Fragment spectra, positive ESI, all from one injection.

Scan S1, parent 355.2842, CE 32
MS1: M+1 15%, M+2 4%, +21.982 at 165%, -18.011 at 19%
[55.054, 253] C4H7+|[57.034, 181] C3H5O+|[57.070, 2551] C4H9+|[67.055, 669] C5H7+|[69.070, 562] C5H9+|[71.086, 2301] C5H11+|[73.047, 581]|[80.948, 203]|[81.070, 1245] C6H9+|[83.085, 1104] C6H11+|[85.101, 1677] C6H13+|[86.096, 171]|[91.057, 423]|[95.086, 2379] C7H11+|[97.101, 698] C7H13+|[109.101, 1427] C8H13+|[111.118, 173] C8H15+|[123.117, 762] C9H15+|[125.133, 157] C9H17+|[137.133, 365] C10H17+|[140.997, 110]|[151.149, 156] C11H19+|[221.229, 161]|[239.237, 1744] C16H31O+ (loss of C5H8O3)|[285.008, 601]|[321.155, 255]|[323.170, 743]|[341.183, 375]|[355.285, 10000] C21H39O4+ (precursor)
ID: Ion formula C21H39O4+; adduct and structure open. (p = 1.00). Observed at 16.5 min.

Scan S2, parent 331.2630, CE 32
[67.054, 1080]|[69.070, 356]|[79.054, 518] C6H7+|[81.070, 1443] C6H9+|[83.086, 348] C6H11+|[91.054, 746] C7H7+|[93.070, 934] C7H9+|[95.086, 1847] C7H11+|[105.070, 950] C8H9+|[107.086, 851] C8H11+|[109.101, 1383] C8H13+|[119.086, 1490] C9H11+|[121.101, 1450] C9H13+|[123.117, 720] C9H15+|[131.086, 514] C10H11+|[133.101, 1510] C10H13+ (loss of C12H22O2)|[135.117, 995] C10H15+ (loss of C12H20O2)|[145.101, 600] C11H13+ (loss of C11H22O2)|[147.117, 1175] C11H15+ (loss of C11H20O2)|[149.132, 644] C11H17+ (loss of C11H18O2)|[159.117, 403] C12H15+ (loss of C10H20O2)|[161.133, 1558] C12H17+ (loss of C10H18O2)|[163.149, 325] C12H19+ (loss of C10H16O2)|[173.133, 437] C13H17+ (loss of C9H18O2)|[175.148, 1152] C13H19+ (loss of C9H16O2)|[187.149, 406] C14H19+ (loss of C8H16O2)|[189.164, 745] C14H21+ (loss of C8H14O2)|[203.180, 688] C15H23+ (loss of C7H12O2)|[209.154, 352] C13H21O2+ (loss of C9H14)|[221.153, 329] C14H21O2+ (loss of C8H14)|[235.169, 444] C15H23O2+ (loss of C7H12)|[247.169, 408] C16H23O2+ (loss of C6H12)|[249.185, 486] C16H25O2+ (loss of C6H10)|[261.185, 383] C17H25O2+ (loss of C5H10)|[313.259, 331]|[331.266, 10000] C22H35O2+ (precursor)
ID: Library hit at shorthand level: FA 22:5 | C22H34O2 | [M+H]+. The chain is known only by its carbons and double bonds. Observed at 16.5 min.

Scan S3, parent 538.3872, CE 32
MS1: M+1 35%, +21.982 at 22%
[60.081, 415] C3H10N+|[71.086, 105]|[86.096, 1659] C5H12N+|[104.107, 6836] C5H14NO+|[125.000, 917] C2H6O4P+|[184.074, 10000] C5H15NO4P+|[258.112, 105]|[355.322, 140]|[520.376, 726] C27H55NO6P+ (loss of H2O)|[538.390, 2820] C27H57NO7P+ (precursor)
ID: Fragments are those of a lysophosphatidylcholine. Mass fits LPC 19:0, C27H56NO7P, as [M+H]+. The spectrum gives chain length, not branching or attachment site. Observed at 16.5 min.

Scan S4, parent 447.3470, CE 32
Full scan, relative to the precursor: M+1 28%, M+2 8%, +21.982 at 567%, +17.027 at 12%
[55.055, 423] C4H7+|[67.054, 425] C5H7+|[69.070, 772] C5H9+|[81.070, 932] C6H9+|[83.085, 377] C6H11+|[93.070, 657] C7H9+|[95.086, 883] C7H11+|[97.102, 423] C7H13+|[105.070, 552] C8H9+|[107.085, 498] C8H11+|[109.102, 607] C8H13+|[119.086, 828] C9H11+|[121.101, 467] C9H13+|[131.086, 370] C10H11+|[133.101, 673] C10H13+|[135.118, 313] C10H15+|[145.101, 402] C11H13+|[147.082, 323]|[147.117, 552] C11H15+|[161.098, 593]|[161.134, 540] C12H17+|[163.149, 338] C12H19+|[171.118, 309]|[175.149, 429]|[187.150, 321]|[189.165, 326]|[217.157, 477]|[235.171, 385]|[249.187, 455]|[263.197, 362]|[387.325, 805] C26H43O2+ (loss of C2H4O2)|[393.314, 701]|[401.345, 322]|[411.325, 2330] C28H43O2+ (loss of 2 H2O)|[429.336, 1481] C28H45O3+ (loss of H2O)|[447.348, 10000] C28H47O4+ (precursor)
ID: Ion formula C28H47O4+; adduct and structure open. (p = 0.97). Observed at 16.5 min.

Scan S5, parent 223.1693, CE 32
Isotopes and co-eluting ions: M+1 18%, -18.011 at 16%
[55.055, 347]|[67.054, 1832] C5H7+ (loss of C9H16O2)|[69.070, 460] C5H9+ (loss of C9H14O2)|[79.054, 1459] C6H7+ (loss of C8H16O2)|[81.070, 2278] C6H9+ (loss of C8H14O2)|[83.086, 317]|[91.054, 592] C7H7+ (loss of C7H16O2)|[93.070, 6929] C7H9+ (loss of C7H14O2)|[95.086, 2559] C7H11+ (loss of C7H12O2)|[105.069, 464] C8H9+ (loss of C6H14O2)|[107.086, 5151] C8H11+ (loss of C6H12O2)|[109.101, 2288] C8H13+ (loss of C6H10O2)|[117.070, 490] C9H9+ (loss of C5H14O2)|[119.085, 502] C9H11+ (loss of C5H12O2)|[121.065, 983] C8H9O+ (loss of C6H14O)|[121.101, 3657] C9H13+ (loss of C5H10O2)|[123.117, 789] C9H15+ (loss of C5H8O2)|[131.086, 1559]|[135.081, 3699] C9H11O+ (loss of C5H12O)|[135.116, 710]|[137.096, 321]|[139.074, 444]|[145.101, 1096] C11H13+ (loss of C3H10O2)|[149.096, 3879] C10H13O+ (loss of C4H10O)|[153.091, 1720] C9H13O2+ (loss of C5H10)|[159.117, 316]|[161.133, 729] C12H17+ (loss of C2H6O2)|[163.114, 574]|[163.148, 10000] C12H19+ (loss of C2H4O2)|[167.107, 1482] C10H15O2+ (loss of C4H8)|[177.163, 1149] C13H21+ (loss of CH2O2)|[181.124, 443]|[187.148, 2664] C14H19+ (loss of 2 H2O)|[205.159, 4741] C14H21O+ (loss of H2O)|[207.032, 415]|[223.170, 5352] C14H23O2+ (precursor)
ID: Ion formula C14H23O2+; adduct and structure open. (p = 1.00). Observed at 16.5 min.

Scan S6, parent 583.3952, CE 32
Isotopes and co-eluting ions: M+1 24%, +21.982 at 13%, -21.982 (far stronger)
[62.982, 178]|[80.948, 578]|[82.944, 127]|[116.992, 176]|[227.066, 799] C9H11N2O5+|[227.113, 199]|[269.130, 122]|[283.131, 251]|[284.134, 290]|[285.142, 561]|[295.194, 1349] C20H25NO+•|[297.123, 3430] C17H17N2O3+|[298.125, 248]|[299.140, 285]|[303.154, 303]|[313.205, 2986] C20H27NO2+•|[327.220, 268]|[330.160, 111]|[331.212, 381]|[359.215, 117]|[437.335, 179]|[547.373, 245]|[551.422, 117]|[565.384, 10000] C31H53N2O7+ (loss of H2O)|[565.545, 137]|[566.383, 257]|[583.392, 4387] C31H55N2O8+ (precursor)
ID: Best formula C31H54N2O8 as [M+H]+; not identified further. Observed at 16.6 min.

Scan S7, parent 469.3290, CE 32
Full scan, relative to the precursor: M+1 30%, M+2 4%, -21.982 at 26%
[57.070, 60]|[67.054, 53]|[69.070, 101] C5H9+|[81.069, 53]|[83.086, 105] C6H11+|[85.028, 51]|[95.085, 58]|[97.101, 102] C7H13+|[109.100, 71]|[133.102, 63]|[245.152, 218] C14H22NaO2+|[246.159, 1722]|[246.217, 94]|[261.140, 75]|[302.801, 54]|[397.349, 99]|[415.358, 337]|[433.368, 187]|[469.329, 10000] C28H46NaO4+ (precursor)
ID: Ion formula C28H46NaO4+; adduct and structure open. Another ion of the same compound would help confirm this. (p = 0.95). Observed at 16.6 min.

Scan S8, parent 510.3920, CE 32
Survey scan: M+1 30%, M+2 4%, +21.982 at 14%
[60.081, 332] C3H10N+|[86.096, 1189] C5H12N+|[104.107, 10000] C5H14NO+|[125.000, 832] C2H6O4P+|[184.074, 1682] C5H15NO4P+|[510.392, 3052] C26H57NO6P+ (precursor)
ID: C26H56NO6P, seen as [M+H]+: LPC O-18:0. The spectrum gives chain length, not branching or attachment site. Observed at 16.6 min.

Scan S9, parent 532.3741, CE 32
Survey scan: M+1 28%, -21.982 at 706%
[60.080, 104]|[71.073, 105]|[80.948, 1105]|[82.945, 184]|[86.097, 1986] C5H12N+|[104.107, 8774] C5H14NO+|[146.982, 770] C2H5NaO4P+|[302.775, 124]|[388.412, 101]|[429.273, 146] C21H43NaO5P+ (loss of C5H13NO)|[473.301, 10000] C23H47NaO6P+ (loss of C3H9N)|[474.303, 261]|[519.171, 163]|[532.374, 4871] C26H56NNaO6P+ (precursor)
ID: [M+Na]+ of LPC O-18:0, C26H56NO6P; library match, given at the level the spectrum supports. Observed at 16.6 min.

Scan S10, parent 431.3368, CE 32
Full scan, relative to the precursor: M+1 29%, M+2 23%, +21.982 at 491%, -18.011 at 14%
[55.055, 845] C4H7+|[57.033, 645] C3H5O+|[57.070, 2974] C4H9+|[61.028, 345]|[67.054, 926] C5H7+|[69.034, 10000] C4H5O+|[69.070, 637] C5H9+|[71.086, 3062] C5H11+|[80.948, 437]|[81.034, 1294] C5H5O+|[81.070, 2042] C6H9+|[83.049, 2081] C5H7O+|[83.086, 1464] C6H11+|[85.028, 774] C4H5O2+|[85.101, 1904] C6H13+|[87.044, 1287] C4H7O2+|[91.039, 447] C3H7O3+|[95.086, 3000] C7H11+|[97.101, 1813] C7H13+|[99.045, 1459] C5H7O2+|[103.039, 1348] C4H7O3+|[109.101, 2135] C8H13+|[111.044, 2394] C6H7O2+|[111.118, 661] C8H15+|[123.117, 884] C9H15+|[129.055, 6636] C6H9O3+|[129.075, 499]|[131.086, 435] C10H11+|[137.132, 489] C10H17+|[147.065, 710] C6H11O4+|[151.148, 363]|[267.271, 1179]|[312.300, 376]|[395.325, 436]|[413.335, 3264]|[417.671, 338]
ID: Ion formula C24H47O6+; adduct and structure open. (p = 1.00). Observed at 16.6 min.
Candidates, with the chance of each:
Sorbitan stearate, CCCCCCCCCCCCCCCCCC(=O)OCC(O)C1OCC(O)C1O as [M+H]+, p=28%
CCCCCCCCCCCCCCCCCC(=O)OC(CO)C(O)C(O)C(O)CO as [M+H-H2O]+, p=19%
[(2S,3R,4R,5R)-2,3,4,5,6-pentahydroxyhexyl] octadecanoate, CCCCCCCCCCCCCCCCCC(=O)OCC(O)C(O)C(O)C(O)CO as [M+H-H2O]+, p=16%
CCCCCCCCCCCCCCCCCC(=O)OC(CO)C1OCC(O)C1O as [M+H]+, p=6%
CCCCCCCCCCCCCCCCCC(=O)OC1COC(C(O)CO)C1O as [M+H]+, p=4%
not listed, p=27%

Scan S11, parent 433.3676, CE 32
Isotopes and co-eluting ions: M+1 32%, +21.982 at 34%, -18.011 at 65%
[55.055, 533] C4H7+|[57.071, 728] C4H9+|[67.055, 825] C5H7+|[69.070, 1005] C5H9+|[71.086, 731] C5H11+|[79.055, 367]|[81.070, 1638] C6H9+|[83.086, 920] C6H11+|[85.102, 364]|[93.070, 1102] C7H9+|[95.086, 1616] C7H11+|[97.102, 833] C7H13+|[105.071, 733] C8H9+|[107.087, 940] C8H11+|[109.102, 945] C8H13+|[119.087, 820]|[121.103, 892]|[123.117, 364]|[131.087, 567]|[133.103, 891]|[135.082, 448]|[135.119, 861]|[145.103, 888]|[147.118, 691]|[149.134, 551]|[159.120, 624]|[161.135, 644]|[173.136, 604]|[175.148, 493] C13H19+|[187.150, 508]|[201.167, 454]|[303.272, 435]|[307.270, 375]|[397.346, 1478] C28H45O+ (loss of 2 H2O)|[415.357, 10000] C28H47O2+ (loss of H2O)|[433.369, 9170] C28H49O3+ (precursor)
ID: Ion formula C28H49O3+; adduct and structure open. (p = 0.99). Observed at 16.6 min.

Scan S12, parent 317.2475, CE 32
[57.070, 507] C4H9+|[67.054, 633] C5H7+|[79.055, 383] C6H7+|[81.070, 1096] C6H9+|[88.076, 911]|[91.054, 601] C7H7+|[93.070, 849] C7H9+|[95.086, 1177] C7H11+|[105.070, 911] C8H9+|[106.087, 1384]|[107.086, 1073] C8H11+|[109.101, 924] C8H13+|[119.085, 1350] C9H11+ (loss of C12H22O2)|[121.101, 1377] C9H13+ (loss of C12H20O2)|[123.117, 685] C9H15+ (loss of C12H18O2)|[131.085, 560] C10H11+ (loss of C11H22O2)|[133.102, 1499] C10H13+ (loss of C11H20O2)|[135.117, 1099] C10H15+ (loss of C11H18O2)|[145.101, 700] C11H13+ (loss of C10H20O2)|[147.117, 1228] C11H15+ (loss of C10H18O2)|[149.097, 498] C10H13O+ (loss of C11H20O)|[149.132, 661] C11H17+ (loss of C10H16O2)|[159.116, 690]|[161.133, 1489] C12H17+ (loss of C9H16O2)|[173.133, 612] C13H17+ (loss of C8H16O2)|[175.149, 1169] C13H19+ (loss of C8H14O2)|[183.117, 386]|[187.149, 494] C14H19+ (loss of C7H14O2)|[189.164, 601] C14H21+ (loss of C7H12O2)|[201.127, 388] C14H17O+ (loss of C7H16O)|[201.165, 643]|[218.891, 389]|[243.216, 447]|[267.211, 973] C20H27+ (loss of CH6O2)|[285.221, 1481] C20H29O+ (loss of CH4O)|[317.247, 10000] C21H33O2+ (precursor)
ID: Ion formula C21H33O2+; adduct and structure open. (p = 1.00). Observed at 16.6 min.

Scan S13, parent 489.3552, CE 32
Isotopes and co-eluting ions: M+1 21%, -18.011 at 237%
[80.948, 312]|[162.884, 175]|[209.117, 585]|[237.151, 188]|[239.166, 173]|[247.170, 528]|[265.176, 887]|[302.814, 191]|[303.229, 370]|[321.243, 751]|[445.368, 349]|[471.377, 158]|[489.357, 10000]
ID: No annotation. Observed at 16.6 min.

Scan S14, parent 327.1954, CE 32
[57.070, 130]|[98.984, 1084]|[105.034, 2996] C7H5O+ benzoyl|[137.023, 10000] C7H5O3+ (loss of C14H22)|[174.992, 237]|[215.070, 7422] C13H11O3+ (*Oc1ccc(C(=O)c2ccccc2)c(O)c1)|[249.149, 665] C15H21O3+ (loss of C6H6)
ID: C21H26O3, seen as [M+H]+; assigned to Octabenzone, CCCCCCCCOc1ccc(C(=O)c2ccccc2)c(O)c1. (p = 0.93). Observed at 16.7 min.
Candidates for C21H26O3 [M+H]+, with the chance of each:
Octabenzone, CCCCCCCCOc1ccc(C(=O)c2ccccc2)c(O)c1, p=93%
not listed, p=7%

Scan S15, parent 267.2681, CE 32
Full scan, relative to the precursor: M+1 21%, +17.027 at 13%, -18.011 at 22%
[53.003, 244]|[55.055, 1671] C4H7+|[57.070, 8677] C4H9+|[67.054, 3940] C5H7+|[69.070, 2773] C5H9+ (loss of C13H26O)|[71.050, 127]|[71.086, 7559] C5H11+ (loss of C13H24O)|[79.054, 203]|[81.070, 6177] C6H9+ (loss of C12H26O)|[83.086, 3530] C6H11+ (loss of C12H24O)|[85.065, 561] C5H9O+ (loss of C13H26)|[85.101, 4602] C6H13+ (loss of C12H22O)|[93.070, 209]|[95.086, 10000] C7H11+ (loss of C11H24O)|[97.101, 3755] C7H13+ (loss of C11H22O)|[99.081, 406] C6H11O+ (loss of C12H24)|[99.117, 174]|[109.101, 4910] C8H13+ (loss of C10H22O)|[111.117, 1395] C8H15+ (loss of C10H20O)|[123.117, 1873] C9H15+ (loss of C9H20O)|[125.132, 237]|[137.133, 726] C10H17+ (loss of C8H18O)|[151.149, 239]|[165.164, 121]|[249.258, 147]|[267.267, 831] C18H35O+ (precursor)
ID: Ion formula C18H35O+; adduct and structure open. Likely class: Fatty Acyls. (p = 1.00). Observed at 16.7 min.

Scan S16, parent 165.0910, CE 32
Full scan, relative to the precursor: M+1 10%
[56.943, 84]|[67.054, 276] C5H7+ (loss of C5H6O2)|[68.894, 89]|[72.937, 148]|[74.953, 187]|[81.069, 80]|[86.953, 222]|[88.968, 930]|[100.932, 169]|[104.963, 541]|[109.102, 661] C8H13+ (loss of C2O2)|[118.943, 171]|[119.086, 381] C9H11+ (loss of CH2O2)|[122.072, 233] C8H10O+•|[132.958, 468]|[137.096, 2202] C9H13O+ (loss of CO)|[150.969, 137]|[165.091, 10000] C10H13O2+ (precursor)
ID: Ion C10H13O2+, likely [M+H]+ of C10H12O2; structure open. (p = 0.92). Observed at 16.7 min.
Candidates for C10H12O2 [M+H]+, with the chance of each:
Duroquinone, CC1=C(C)C(=O)C(C)=C(C)C1=O, p=47%
4,7-dimethyl-6,7-dihydro-5H-cyclopenta[c]pyran-1-one, Cc1coc(=O)c2c1CCC2C, p=4%
not listed, p=49%

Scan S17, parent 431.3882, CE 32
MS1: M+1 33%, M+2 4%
[55.054, 182]|[57.070, 478] C4H9+|[69.070, 579]|[71.086, 483] C5H11+|[83.085, 475] C6H11+|[85.101, 239]|[97.101, 648] C7H13+|[111.117, 538] C8H15+|[125.133, 219] C9H17+|[137.096, 297]|[164.984, 141]|[165.091, 10000] C10H13O2+|[339.198, 218]|[431.384, 692] C29H51O2+ (precursor)
ID: C29H50O2, seen as [M+H]+. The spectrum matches alpha-Tocopherol, Cc1c(C)c2c(c(C)c1O)CCC(C)(CCCC(C)CCCC(C)CCCC(C)C)O2 (MSI level 2). The spectrum does not place double bonds or branches. Observed at 16.7 min.

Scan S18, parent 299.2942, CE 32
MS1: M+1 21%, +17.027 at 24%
[55.054, 404] C4H7+|[57.070, 2169] C4H9+|[59.049, 183] C3H7O+|[67.054, 219] C5H7+|[69.070, 915] C5H9+|[71.049, 168] C4H7O+|[71.086, 1505] C5H11+|[73.064, 192] C4H9O+|[81.070, 422] C6H9+|[83.049, 133] C5H7O+|[83.086, 949] C6H11+|[85.101, 749] C6H13+|[89.060, 179]|[95.086, 632] C7H11+|[97.065, 250] C6H9O+|[97.101, 663] C7H13+|[101.059, 127] C5H9O2+ (loss of C14H30)|[103.075, 1630] C5H11O2+ (loss of C14H28)|[107.085, 258] C8H11+ (loss of C11H28O2)|[109.101, 364] C8H13+ (loss of C11H26O2)|[111.080, 350] C7H11O+ (loss of C12H28O)|[111.117, 290] C8H15+ (loss of C11H24O2)|[117.091, 874] C6H13O2+ (loss of C13H26)|[121.101, 263] C9H13+ (loss of C10H26O2)|[125.096, 371] C8H13O+ (loss of C11H26O)|[131.106, 324] C7H15O2+ (loss of C12H24)|[135.117, 312] C10H15+ (loss of C9H24O2)|[139.111, 226]|[145.122, 161] C8H17O2+ (loss of C11H22)|[149.132, 310] C11H17+ (loss of C8H22O2)|[153.126, 244]|[163.148, 197] C12H19+ (loss of C7H20O2)|[177.164, 132]|[247.243, 130] C18H31+ (loss of CH8O2)|[267.267, 149]|[299.294, 10000] C19H39O2+ (precursor)
ID: Ion C19H39O2+, likely [M+H]+ of C19H38O2; structure open. (p = 0.95). Observed at 16.7 min.

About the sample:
Organism or sample type: Homo sapiens
Mass spectrometer: Thermo Q Exactive HF-X Orbitrap
Material: NIST SRM 1950 blood plasma
Run type: standard
Sample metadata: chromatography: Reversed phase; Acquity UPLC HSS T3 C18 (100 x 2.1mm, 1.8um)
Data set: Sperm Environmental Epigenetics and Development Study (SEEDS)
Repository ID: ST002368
